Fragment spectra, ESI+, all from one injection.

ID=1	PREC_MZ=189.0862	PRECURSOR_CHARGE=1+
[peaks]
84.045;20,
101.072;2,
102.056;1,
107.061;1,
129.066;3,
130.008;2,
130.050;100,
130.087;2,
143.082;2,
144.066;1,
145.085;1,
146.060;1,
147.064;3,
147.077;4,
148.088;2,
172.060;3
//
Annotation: Neutral formula C7H12N2O4 ([M+H]+); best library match Aceglutamide, SMILES CC(=O)NC(CCC(N)=O)C(=O)O. Compound class: Organic acids and derivatives / Carboxylic acids and derivatives. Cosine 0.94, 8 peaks. RT 4.9 min. CE 35.
Fragment ions: 172.060 = C7H10NO4+ (loss of NH3); 147.077 = C5H11N2O3+ (loss of C2H2O); 144.066 = C6H10NO3+ (loss of CH3NO); 143.082 = C6H11N2O2+ (loss of CH2O2); 130.050 = C5H8NO3+ (loss of C2H5NO); 129.066 = C5H9N2O2+ (loss of C2H4O2); 102.056 = C4H8NO2+ (loss of C3H5NO2); 84.045 = C4H6NO+ (loss of C3H7NO3)

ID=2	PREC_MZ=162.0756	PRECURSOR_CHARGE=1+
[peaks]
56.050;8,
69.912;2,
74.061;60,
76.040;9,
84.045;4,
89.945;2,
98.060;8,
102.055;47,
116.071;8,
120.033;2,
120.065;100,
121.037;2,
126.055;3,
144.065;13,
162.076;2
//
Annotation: C6H12NO4+; most likely C6H11NO4 as [M+H]+. No structure assigned. Class: Carboxylic acids and derivatives. RT 4.2 min. CE 35.
Candidates for C6H11NO4 [M+H]+, with the chance of each: N-acetyl-threonine, CC(=O)NC(C(=O)O)C(C)O, p=35%; none of these, p=65%
Fragment ions: 162.076 = C6H12NO4+ precursor; 144.065 = C6H10NO3+ (loss of H2O); 120.065 = C4H10NO3+ (loss of C2H2O); 116.071 = C5H10NO2+ (loss of CH2O2); 102.055 = C4H8NO2+ (loss of C2H4O2); 98.060 = C5H8NO+ (loss of CH2O2 + H2O); 76.040 = C2H6NO2+ (loss of C4H6O2); 74.061 = C3H8NO+ (loss of C3H4O3); 56.050 = C3H6N+ (loss of C3H6O4)

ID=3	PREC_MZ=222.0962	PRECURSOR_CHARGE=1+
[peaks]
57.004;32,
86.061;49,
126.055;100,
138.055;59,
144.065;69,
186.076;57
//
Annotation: C8H16NO6+; most likely C8H15NO6 as [M+H]+. No structure assigned. RT 6.5 min. CE 35.
Fragment ions: 186.076 = C8H12NO4+ (loss of 2 H2O); 144.065 = C6H10NO3+ (loss of C2H6O3); 138.055 = C7H8NO2+ (loss of CH8O4); 126.055 = C6H8NO2+ (loss of C2H8O4); 86.061 = C4H8NO+ (loss of C4H8O5)

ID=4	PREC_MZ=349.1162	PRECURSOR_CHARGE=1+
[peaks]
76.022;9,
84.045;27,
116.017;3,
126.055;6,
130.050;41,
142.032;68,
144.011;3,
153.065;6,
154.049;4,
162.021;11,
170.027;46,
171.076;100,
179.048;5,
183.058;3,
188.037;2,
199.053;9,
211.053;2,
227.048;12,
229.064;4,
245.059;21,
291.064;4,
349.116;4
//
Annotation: C12H21N4O6S+; most likely C12H20N4O6S as [M+H]+. No structure assigned. Class: Carboxylic acids and derivatives. RT 6.7 min. CE 35.
Fragment ions: 349.116 = C12H21N4O6S+ precursor; 291.064 = C10H15N2O6S+ (loss of C2H6N2); 245.059 = C9H13N2O4S+ (loss of C3H8N2O2); 229.064 = C9H13N2O3S+ (loss of C3H8N2O3); 227.048 = C9H11N2O3S+ (loss of C3H10N2O3); 199.053 = C8H11N2O2S+ (loss of C4H10N2O4); 179.048 = C5H11N2O3S+ (loss of C7H10N2O3); 171.076 = C7H11N2O3+ (loss of C5H10N2O3S); 170.027 = C7H8NO2S+ (loss of C5H13N3O4); 162.021 = C5H8NO3S+ (loss of C7H13N3O3); 153.065 = C7H9N2O2+ (loss of C5H12N2O4S); 142.032 = C6H8NOS+; 130.050 = C5H8NO3+; 126.055 = C6H8NO2+; 84.045 = C4H6NO+; 76.022 = C2H6NS+

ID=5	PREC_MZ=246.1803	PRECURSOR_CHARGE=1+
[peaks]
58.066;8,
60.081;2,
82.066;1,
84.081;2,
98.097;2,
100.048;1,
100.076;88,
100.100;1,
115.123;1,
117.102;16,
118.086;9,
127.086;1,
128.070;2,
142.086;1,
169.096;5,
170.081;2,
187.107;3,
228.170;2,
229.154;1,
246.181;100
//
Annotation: C11H24N3O3+; most likely C11H24N3O3 as [M]+. No structure assigned. Class: Carboxylic acids and derivatives. RT 12.7 min. CE 35.
Candidates for C11H24N3O3 [M]+, with the chance of each: C[N+](C)(C)CC(=O)NCCCCC(N)C(=O)O, p=22%; C[N+](C)(C)CC(=O)NC(CCCCN)C(=O)O (in silico), p=12%; none of these, p=66%
Fragment ions: 246.181 = C11H24N3O3+ precursor; 169.096 = C8H13N2O2+ (loss of C3H11NO); 118.086 = C5H12NO2+ (loss of C6H12N2O); 117.102 = C5H13N2O+ (loss of C6H11NO2); 100.076 = C5H10NO+ (loss of C6H14N2O2); 58.066 = C3H8N+ (loss of C8H16N2O3)

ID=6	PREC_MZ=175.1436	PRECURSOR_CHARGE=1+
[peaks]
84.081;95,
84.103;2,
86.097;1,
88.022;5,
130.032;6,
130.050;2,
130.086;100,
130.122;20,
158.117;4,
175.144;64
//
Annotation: C8H19N2O2+; most likely C8H18N2O2 as [M+H]+. No structure assigned. Class: Carboxylic acids and derivatives. RT 9.9 min. CE 35.
Candidates for C8H18N2O2 [M+H]+, with the chance of each: N6,N6-Dimethyllysine, CN(C)CCCCC(N)C(=O)O, p=38%; 2-amino-6-(ethylamino)hexanoic acid, CCNCCCCC(N)C(=O)O, p=5%; none of these, p=57%
Fragment ions: 175.144 = C8H19N2O2+ precursor; 158.117 = C8H16NO2+ (loss of NH3); 130.122 = C7H16NO+ (loss of CH3NO); 130.086 = C6H12NO2+ (loss of C2H7N); 84.081 = C5H10N+ (loss of C3H9NO2)

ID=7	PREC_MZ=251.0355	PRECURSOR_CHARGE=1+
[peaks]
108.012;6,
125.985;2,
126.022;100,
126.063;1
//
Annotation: Ion formula C4H15N2O6S2+; adduct and structure open. RT 7.3 min. CE 35.
Fragment ions: 126.022 = C2H8NO3S+ (loss of C2H7NO3S); 108.012 = C2H6NO2S+ (loss of C2H9NO4S)

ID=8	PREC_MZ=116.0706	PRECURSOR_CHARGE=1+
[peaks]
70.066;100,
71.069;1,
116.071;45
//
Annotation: Proline, O=C(O)C1CCCN1; C5H9NO2, [M+H]+. No standard was run. Class: Carboxylic acids and derivatives. RT 11.2 min. CE 35.
Candidates for C5H9NO2 [M+H]+, with the chance of each: Proline, O=C(O)C1CCCN1, p=92%; none of these, p=8%
Fragment ions: 116.071 = C5H10NO2+ precursor; 70.066 = C4H8N+ pyrrolinium (proline/pyrrolidine immonium)

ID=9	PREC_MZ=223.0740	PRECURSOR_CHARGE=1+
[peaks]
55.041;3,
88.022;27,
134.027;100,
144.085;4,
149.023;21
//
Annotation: Cystathionine, NC(CCSCC(N)C(=O)O)C(=O)O; C7H14N2O4S, [M+H]+. No standard was run. Class: Carboxylic acids and derivatives. RT 9.1 min. CE 35.
Candidates for C7H14N2O4S [M+H]+, with the chance of each: Cystathionine, NC(CCSCC(N)C(=O)O)C(=O)O, p=91%; none of these, p=9%
Fragment ions: 134.027 = C4H8NO2S+ (loss of C3H7NO2); 88.022 = C3H6NS+ (loss of C4H9NO4)

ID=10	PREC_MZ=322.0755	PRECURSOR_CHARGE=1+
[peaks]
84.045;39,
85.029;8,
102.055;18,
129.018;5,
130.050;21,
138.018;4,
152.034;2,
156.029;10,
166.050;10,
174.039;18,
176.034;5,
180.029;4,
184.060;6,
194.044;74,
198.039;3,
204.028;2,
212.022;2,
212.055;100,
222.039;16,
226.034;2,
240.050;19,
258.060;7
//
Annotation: C11H16NO10+; most likely C11H15NO10 as [M+H]+. No structure assigned. Class: Carboxylic acids and derivatives. RT 12.7 min. CE 35.
Candidates for C11H15NO10 [M+H]+, with the chance of each: O=C(O)CCC(NC(=O)CC(O)(CC(=O)O)C(=O)O)C(=O)O, p=30%; O=C(O)CCC(NC(=O)C(O)(CC(=O)O)CC(=O)O)C(=O)O, p=23%; NC(CCC(=O)O)C(=O)OC(CC(=O)O)(CC(=O)O)C(=O)O, p=5%; none of these, p=42%
Fragment ions: 258.060 = C10H12NO7+ (loss of CH2O2 + H2O); 240.050 = C10H10NO6+ (loss of CH6O4); 222.039 = C10H8NO5+ (loss of CH8O5); 212.055 = C9H10NO5+ (loss of C2H6O5); 194.044 = C9H8NO4+ (loss of C2H8O6); 184.060 = C8H10NO4+ (loss of C3H6O6); 180.029 = C8H6NO4+ (loss of C3H10O6); 176.034 = C9H6NO3+ (loss of C2H10O7); 174.039 = C6H8NO5+ (loss of C5H8O5); 166.050 = C8H8NO3+ (loss of C3H8O7); 156.029 = C6H6NO4+ (loss of C5H10O6); 130.050 = C5H8NO3+ (loss of C6H8O7); 129.018 = C5H5O4+ (loss of C6H11NO6); 102.055 = C4H8NO2+; 85.029 = C4H5O2+; 84.045 = C4H6NO+

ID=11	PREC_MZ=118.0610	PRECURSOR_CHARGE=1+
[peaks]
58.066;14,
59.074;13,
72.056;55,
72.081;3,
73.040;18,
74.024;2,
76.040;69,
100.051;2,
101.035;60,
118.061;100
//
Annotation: C3H8N3O2+; most likely C3H7N3O2 as [M+H]+. No structure assigned. Class: Carboxylic acids and derivatives. RT 8.3 min. CE 35.
Fragment ions: 118.061 = C3H8N3O2+ precursor; 101.035 = C3H5N2O2+ (loss of NH3); 76.040 = C2H6NO2+ (loss of CH2N2); 73.040 = C2H5N2O+ (loss of CH3NO)

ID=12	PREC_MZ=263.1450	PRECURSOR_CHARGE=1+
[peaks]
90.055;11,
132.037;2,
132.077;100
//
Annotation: Ion formula C8H19N6O4+; adduct and structure open. Class: Carboxylic acids and derivatives. RT 7.3 min. CE 35.
Fragment ions: 132.077 = C4H10N3O2+ (loss of C4H9N3O2); 90.055 = C3H8NO2+ (loss of C5H11N5O2)

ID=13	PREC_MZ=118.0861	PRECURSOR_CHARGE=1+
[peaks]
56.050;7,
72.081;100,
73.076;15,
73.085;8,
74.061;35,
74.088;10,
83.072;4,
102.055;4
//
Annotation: Ion formula C5H12NO2+; adduct and structure open. Class: Carboxylic acids and derivatives. RT 5.6 min. CE 35.
Fragment ions: 74.061 = C3H8NO+ (loss of C2H4O); 72.081 = C4H10N+ (loss of CH2O2); 56.050 = C3H6N+ (loss of C2H6O2)

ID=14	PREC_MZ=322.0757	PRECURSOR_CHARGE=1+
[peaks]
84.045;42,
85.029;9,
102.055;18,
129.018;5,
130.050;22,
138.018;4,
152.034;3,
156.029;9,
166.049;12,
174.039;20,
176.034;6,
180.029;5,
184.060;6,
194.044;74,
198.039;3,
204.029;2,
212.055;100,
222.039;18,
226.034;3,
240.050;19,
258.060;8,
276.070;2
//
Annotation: C11H16NO10+; most likely C11H15NO10 as [M+H]+. No structure assigned. Class: Carboxylic acids and derivatives. RT 12.3 min. CE 35.
Candidates for C11H15NO10 [M+H]+, with the chance of each: O=C(O)CCC(NC(=O)CC(O)(CC(=O)O)C(=O)O)C(=O)O, p=30%; O=C(O)CCC(NC(=O)C(O)(CC(=O)O)CC(=O)O)C(=O)O, p=23%; NC(CCC(=O)O)C(=O)OC(CC(=O)O)(CC(=O)O)C(=O)O, p=5%; none of these, p=42%
Fragment ions: 258.060 = C10H12NO7+ (loss of CH2O2 + H2O); 240.050 = C10H10NO6+ (loss of CH6O4); 222.039 = C10H8NO5+ (loss of CH8O5); 212.055 = C9H10NO5+ (loss of C2H6O5); 194.044 = C9H8NO4+ (loss of C2H8O6); 184.060 = C8H10NO4+ (loss of C3H6O6); 180.029 = C8H6NO4+ (loss of C3H10O6); 176.034 = C9H6NO3+ (loss of C2H10O7); 174.039 = C6H8NO5+ (loss of C5H8O5); 166.049 = C8H8NO3+ (loss of C3H8O7); 156.029 = C6H6NO4+ (loss of C5H10O6); 130.050 = C5H8NO3+ (loss of C6H8O7); 129.018 = C5H5O4+ (loss of C6H11NO6); 102.055 = C4H8NO2+; 85.029 = C4H5O2+; 84.045 = C4H6NO+

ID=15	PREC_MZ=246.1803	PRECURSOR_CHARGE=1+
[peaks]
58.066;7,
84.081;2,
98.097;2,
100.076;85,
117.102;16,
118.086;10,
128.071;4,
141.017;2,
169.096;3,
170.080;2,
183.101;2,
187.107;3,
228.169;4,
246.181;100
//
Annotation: C11H24N3O3+; most likely C11H24N3O3 as [M]+. No structure assigned. Class: Carboxylic acids and derivatives. RT 13.0 min. CE 35.
Candidates for C11H24N3O3 [M]+, with the chance of each: C[N+](C)(C)CC(=O)NCCCCC(N)C(=O)O, p=22%; C[N+](C)(C)CC(=O)NC(CCCCN)C(=O)O (in silico), p=12%; none of these, p=66%
Fragment ions: 246.181 = C11H24N3O3+ precursor; 228.169 = C11H22N3O2+ (loss of H2O); 128.071 = C6H10NO2+ (loss of C5H14N2O); 118.086 = C5H12NO2+ (loss of C6H12N2O); 117.102 = C5H13N2O+ (loss of C6H11NO2); 100.076 = C5H10NO+ (loss of C6H14N2O2); 58.066 = C3H8N+ (loss of C8H16N2O3)

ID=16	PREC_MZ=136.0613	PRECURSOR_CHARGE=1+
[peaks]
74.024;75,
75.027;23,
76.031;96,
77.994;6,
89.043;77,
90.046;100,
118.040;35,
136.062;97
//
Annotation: Unknown. RT 8.0 min. CE 35.

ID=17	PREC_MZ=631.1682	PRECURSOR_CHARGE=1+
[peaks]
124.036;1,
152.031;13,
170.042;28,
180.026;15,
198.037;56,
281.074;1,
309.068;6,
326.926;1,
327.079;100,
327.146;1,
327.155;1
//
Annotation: Ion formula C22H32N4NaO16+; adduct and structure open. RT 9.9 min. CE 35.
Fragment ions: 198.037 = C6H9NNaO5+; 180.026 = C6H7NNaO4+; 170.042 = C5H9NNaO4+; 152.031 = C5H7NNaO3+

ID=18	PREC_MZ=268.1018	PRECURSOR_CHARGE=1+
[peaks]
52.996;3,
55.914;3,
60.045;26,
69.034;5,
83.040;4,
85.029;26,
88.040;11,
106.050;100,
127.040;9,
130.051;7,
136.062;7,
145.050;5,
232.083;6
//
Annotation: C9H18NO8+; most likely C9H17NO8 as [M+H]+. No structure assigned. RT 8.7 min. CE 35.
Candidates for C9H17NO8 [M+H]+, with the chance of each: O-(alpha-mannosyl)-serine, NC(COC1OC(CO)C(O)C(O)C1O)C(=O)O, p=15%; O=C(O)C(CO)NC1OC(CO)C(O)C(O)C1O, p=15%; none of these, p=70%
Fragment ions: 145.050 = C6H9O4+ (loss of C3H9NO4); 130.051 = C5H8NO3+ (loss of C4H10O5); 127.040 = C6H7O3+ (loss of C3H11NO5); 106.050 = C3H8NO3+ (loss of C6H10O5); 88.040 = C3H6NO2+ (loss of C6H12O6); 85.029 = C4H5O2+ (loss of C5H13NO6); 69.034 = C4H5O+ (loss of C5H13NO7); 60.045 = C2H6NO+

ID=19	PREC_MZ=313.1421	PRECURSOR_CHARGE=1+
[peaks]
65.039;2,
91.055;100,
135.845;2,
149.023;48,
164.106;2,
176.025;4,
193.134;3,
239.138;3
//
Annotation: Ion formula C19H21O4+; adduct and structure open. Class: Benzene and substituted derivatives. RT 15.0 min. CE 35.
Fragment ions: 149.023 = C8H5O3+ (loss of C11H16O); 91.055 = C7H7+

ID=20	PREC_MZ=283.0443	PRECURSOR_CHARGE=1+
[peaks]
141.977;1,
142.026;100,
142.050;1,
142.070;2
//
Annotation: Ion formula C4H17N2O8P2+; adduct and structure open. RT 8.9 min. CE 35.
Fragment ions: 142.026 = C2H9NO4P+ (loss of C2H8NO4P)

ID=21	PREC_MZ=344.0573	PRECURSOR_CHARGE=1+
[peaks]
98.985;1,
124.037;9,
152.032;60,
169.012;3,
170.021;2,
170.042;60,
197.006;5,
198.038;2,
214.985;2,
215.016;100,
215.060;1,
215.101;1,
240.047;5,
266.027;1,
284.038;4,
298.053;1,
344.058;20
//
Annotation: C11H15NNaO10+; most likely C11H15NO10 as [M+Na]+. No structure assigned. Class: Carboxylic acids and derivatives. RT 12.6 min. CE 35.
Candidates for C11H15NO10 [M+Na]+, with the chance of each: O=C(O)CCC(NC(=O)CC(O)(CC(=O)O)C(=O)O)C(=O)O, p=16%; O=C(O)CCC(NC(=O)C(O)(CC(=O)O)CC(=O)O)C(=O)O, p=5%; NC(CCC(=O)OC(CC(=O)O)(CC(=O)O)C(=O)O)C(=O)O, p=5%; NC(CCC(=O)O)C(=O)OC(CC(=O)O)(CC(=O)O)C(=O)O, p=4%; none of these, p=70%
Fragment ions: 344.058 = C11H15NNaO10+ precursor; 240.047 = C8H11NNaO6+ (loss of C3H4O4); 215.016 = C6H8NaO7+ (loss of C5H7NO3); 197.006 = C6H6NaO6+ (loss of C5H9NO4); 170.042 = C5H9NNaO4+ (loss of C6H6O6); 152.032 = C5H7NNaO3+ (loss of C6H8O7); 124.037 = C4H7NNaO2+

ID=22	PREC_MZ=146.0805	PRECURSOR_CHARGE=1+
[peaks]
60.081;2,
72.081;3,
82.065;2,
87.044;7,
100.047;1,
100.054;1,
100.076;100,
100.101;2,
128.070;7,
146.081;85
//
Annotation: C6H12NO3+; most likely C6H11NO3 as [M+H]+. No structure assigned. Class: Carboxylic acids and derivatives. RT 6.1 min. CE 35.
Candidates for C6H11NO3 [M+H]+, with the chance of each: CN1CC(O)CC1C(=O)O, p=30%; O=C(O)C1CCC(O)CN1, p=9%; none of these, p=61%
Fragment ions: 146.081 = C6H12NO3+ precursor; 128.070 = C6H10NO2+ (loss of H2O); 100.076 = C5H10NO+ (loss of CH2O2); 87.044 = C4H7O2+ (loss of C2H5NO)

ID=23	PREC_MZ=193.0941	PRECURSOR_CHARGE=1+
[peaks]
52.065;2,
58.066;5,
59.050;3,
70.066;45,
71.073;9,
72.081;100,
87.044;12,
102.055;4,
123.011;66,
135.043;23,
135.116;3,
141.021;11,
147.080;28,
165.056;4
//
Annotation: Ion formula C8H14N2NaO2+; adduct and structure open. Another ion of the same compound would help confirm this. RT 6.0 min. CE 35.
Fragment ions: 102.055 = C4H8NO2+ (loss of C4H6NNa); 87.044 = C4H7O2+ (loss of C4H7N2Na); 72.081 = C4H10N+ (loss of C4H4NNaO2); 70.066 = C4H8N+ (loss of C4H6NNaO2); 58.066 = C3H8N+ (loss of C5H6NNaO2)

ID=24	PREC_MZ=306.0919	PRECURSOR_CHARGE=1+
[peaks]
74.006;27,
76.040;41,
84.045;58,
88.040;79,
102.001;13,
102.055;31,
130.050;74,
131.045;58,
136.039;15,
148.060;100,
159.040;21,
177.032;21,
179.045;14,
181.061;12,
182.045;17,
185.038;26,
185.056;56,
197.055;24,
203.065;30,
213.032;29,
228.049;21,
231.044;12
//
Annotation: C10H16N3O8+; most likely C10H15N3O8 as [M+H]+. No structure assigned. Class: Carboxylic acids and derivatives. RT 11.0 min. CE 35.
Candidates for C10H15N3O8 [M+H]+, with the chance of each: NC(=O)NC(CC(=O)O)C(=O)NC(CCC(=O)O)C(=O)O (in silico), p=23%; none of these, p=77%
Fragment ions: 203.065 = C7H11N2O5+ (loss of C3H5NO3); 197.055 = C8H9N2O4+ (loss of C2H7NO4); 185.056 = C7H9N2O4+ (loss of C3H7NO4); 182.045 = C8H8NO4+ (loss of C2H8N2O4); 181.061 = C8H9N2O3+ (loss of C2H7NO5); 179.045 = C8H7N2O3+ (loss of C2H9NO5); 159.040 = C5H7N2O4+ (loss of C5H9NO4); 148.060 = C5H10NO4+ (loss of C5H6N2O4); 136.039 = C7H6NO2+ (loss of C3H10N2O6); 131.045 = C4H7N2O3+ (loss of C6H9NO5); 130.050 = C5H8NO3+ (loss of C5H8N2O5); 102.055 = C4H8NO2+; 88.040 = C3H6NO2+; 84.045 = C4H6NO+; 76.040 = C2H6NO2+

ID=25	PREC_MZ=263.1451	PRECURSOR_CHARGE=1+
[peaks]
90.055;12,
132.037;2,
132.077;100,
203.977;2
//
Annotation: Ion formula C8H19N6O4+; adduct and structure open. Class: Carboxylic acids and derivatives. RT 7.7 min. CE 35.
Fragment ions: 132.077 = C4H10N3O2+ (loss of C4H9N3O2); 90.055 = C3H8NO2+ (loss of C5H11N5O2)

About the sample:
Source: Mus musculus
Instrument: Thermo Q Exactive Orbitrap
This injection: genotype: wild type dam; time: embryonic day 15; health: normal pregnancy (euglycemic); treatment: 13C-glucose infusion of dam for 3 hours; material: fetal brain; chromatography: HILIC; SeQuant ZIC-HILIC (150 x 2.1mm,5um)
Project: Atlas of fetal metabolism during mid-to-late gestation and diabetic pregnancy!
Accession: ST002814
